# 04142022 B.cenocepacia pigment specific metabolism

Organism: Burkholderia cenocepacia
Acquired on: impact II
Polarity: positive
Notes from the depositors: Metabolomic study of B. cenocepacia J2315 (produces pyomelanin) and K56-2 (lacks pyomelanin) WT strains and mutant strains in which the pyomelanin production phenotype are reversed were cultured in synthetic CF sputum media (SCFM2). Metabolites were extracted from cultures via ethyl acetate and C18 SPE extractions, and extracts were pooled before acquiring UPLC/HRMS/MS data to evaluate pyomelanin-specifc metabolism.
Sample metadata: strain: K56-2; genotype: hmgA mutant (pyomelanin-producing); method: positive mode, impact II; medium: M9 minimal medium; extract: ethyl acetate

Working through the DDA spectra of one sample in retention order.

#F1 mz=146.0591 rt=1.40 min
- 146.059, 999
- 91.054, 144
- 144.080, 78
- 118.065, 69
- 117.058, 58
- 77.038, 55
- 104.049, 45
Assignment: Composition C9H8NO+; not identified further.
Fragment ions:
77.038 C6H5+
91.054 C7H7+
104.049 C7H6N+
118.065 C8H8N+
146.059 C9H8NO+ precursor

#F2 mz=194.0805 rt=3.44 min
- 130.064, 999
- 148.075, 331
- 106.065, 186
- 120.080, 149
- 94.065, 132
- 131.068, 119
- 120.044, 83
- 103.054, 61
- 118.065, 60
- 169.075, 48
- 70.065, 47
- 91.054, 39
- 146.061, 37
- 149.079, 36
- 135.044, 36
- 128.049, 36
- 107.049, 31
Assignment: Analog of 2-oxo-1,2,3,4-tetrahydroquinoline-4-carboxylic acid (O=C1CC(C(=O)O)c2ccccc2N1); mass difference +2.0157, +H2. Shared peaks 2, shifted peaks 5. So [M+H]+ of C10H11NO3. The formula is firmer than the structure.
Fragment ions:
91.054 C7H7+
94.065 C6H8N+
103.054 C8H7+
106.065 C7H8N+
118.065 C8H8N+
120.080 C8H10N+
128.049 C9H6N+
130.064 C9H8N+
146.061 C9H8NO+
148.075 C9H10NO+

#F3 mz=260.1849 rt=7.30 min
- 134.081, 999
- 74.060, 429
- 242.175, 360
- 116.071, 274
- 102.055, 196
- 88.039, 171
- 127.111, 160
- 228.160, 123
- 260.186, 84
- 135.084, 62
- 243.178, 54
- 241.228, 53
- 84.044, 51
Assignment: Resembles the [M+H]+ spectrum of Thr-C8:0 (CCCCCCCC(=O)NC(C(=O)O)C(C)O, m/z 246.1700); the precursor differs by +CH2. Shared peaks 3, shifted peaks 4. Likely C13H25NO4, observed as [M+H]+. The link is tentative.
Fragment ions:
74.060 C3H8NO+
84.044 C4H6NO+
88.039 C3H6NO2+
102.055 C4H8NO2+
116.071 C5H10NO2+
127.111 C8H15O+
134.081 C5H12NO3+
228.160 C12H22NO3+
242.175 C13H24NO3+
260.186 C13H26NO4+ precursor

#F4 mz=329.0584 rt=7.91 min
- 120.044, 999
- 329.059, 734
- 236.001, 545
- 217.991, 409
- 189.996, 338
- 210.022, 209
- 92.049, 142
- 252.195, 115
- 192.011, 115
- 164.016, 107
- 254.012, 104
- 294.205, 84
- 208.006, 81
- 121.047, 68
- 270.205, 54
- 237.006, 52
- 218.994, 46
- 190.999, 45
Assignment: Likely formula C16H12N2O4S ([M+H]+, ion C16H13N2O4S+).
Fragment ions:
92.049 C6H6N+
120.044 C7H6NO+
164.016 C8H6NOS+
192.011 C9H6NO2S+
208.006 C9H6NO3S+
210.022 C9H8NO3S+
236.001 C10H6NO4S+
329.059 C16H13N2O4S+ precursor

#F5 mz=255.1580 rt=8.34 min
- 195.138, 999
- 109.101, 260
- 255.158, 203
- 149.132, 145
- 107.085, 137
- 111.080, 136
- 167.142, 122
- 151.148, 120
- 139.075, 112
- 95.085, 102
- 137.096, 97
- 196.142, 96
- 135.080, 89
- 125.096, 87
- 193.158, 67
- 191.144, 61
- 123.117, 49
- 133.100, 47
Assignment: Composition C14H23O4+; not identified further.
Fragment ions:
95.085 C7H11+
107.085 C8H11+
109.101 C8H13+
111.080 C7H11O+
123.117 C9H15+
125.096 C8H13O+
133.100 C10H13+
135.080 C9H11O+
137.096 C9H13O+
139.075 C8H11O2+
149.132 C11H17+
151.148 C11H19+
167.142 C11H19O+
191.144 C13H19O+
193.158 C13H21O+
195.138 C12H19O2+
255.158 C14H23O4+ precursor

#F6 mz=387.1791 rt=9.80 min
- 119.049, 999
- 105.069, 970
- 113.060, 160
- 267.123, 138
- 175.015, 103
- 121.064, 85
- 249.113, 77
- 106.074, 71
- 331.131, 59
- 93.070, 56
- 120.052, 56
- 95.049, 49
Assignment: Likely formula C22H26O6 ([M+H]+, ion C22H27O6+). Class: Benzene and substituted derivatives.
Ranked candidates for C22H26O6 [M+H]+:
Cc1ccc(C2OC3COC(c4ccc(C)cc4)OC3C(C(O)CO)O2)cc1 0.30
Cc1ccc(C2OCC(C(O)C(O)C3COC(c4ccc(C)cc4)O3)O2)cc1 0.04
not listed 0.66
Fragment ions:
93.070 C7H9+
95.049 C6H7O+
105.069 C8H9+
113.060 C6H9O2+
119.049 C8H7O+
121.064 C8H9O+
249.113 C14H17O4+
267.123 C14H19O5+

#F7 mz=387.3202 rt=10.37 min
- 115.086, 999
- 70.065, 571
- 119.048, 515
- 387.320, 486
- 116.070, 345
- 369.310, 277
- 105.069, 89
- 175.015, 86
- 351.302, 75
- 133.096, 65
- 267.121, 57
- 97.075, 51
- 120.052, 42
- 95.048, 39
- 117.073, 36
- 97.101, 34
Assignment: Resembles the [M+H]+ spectrum of FA 16:1 amide of ornithine (m/z 369.3112); the precursor differs by +H2O. (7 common, 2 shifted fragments) That gives C21H43N2O4+. The formula is firmer than the structure.
Fragment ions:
70.065 C4H8N+
97.075 C5H9N2+
97.101 C7H13+
105.069 C8H9+
115.086 C5H11N2O+
116.070 C5H10NO2+
133.096 C5H13N2O2+
351.302 C21H39N2O2+
369.310 C21H41N2O3+
387.320 C21H43N2O4+ precursor

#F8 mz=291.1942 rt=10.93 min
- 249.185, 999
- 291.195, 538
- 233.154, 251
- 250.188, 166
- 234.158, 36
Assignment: Composition C18H27O3+; not identified further.
Ranked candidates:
COC(=O)CC(O)c1cc(C(C)(C)C)c(O)c(C(C)(C)C)c1 as [M+H-H2O]+ 0.08
1-(3,5-ditert-butyl-4-hydroxyphenyl)butane-1,3-dione, CC(=O)CC(=O)c1cc(C(C)(C)C)c(O)c(C(C)(C)C)c1 as [M+H]+ 0.05
not listed 0.87
Fragment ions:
233.154 C15H21O2+
249.185 C16H25O2+
291.195 C18H27O3+ precursor
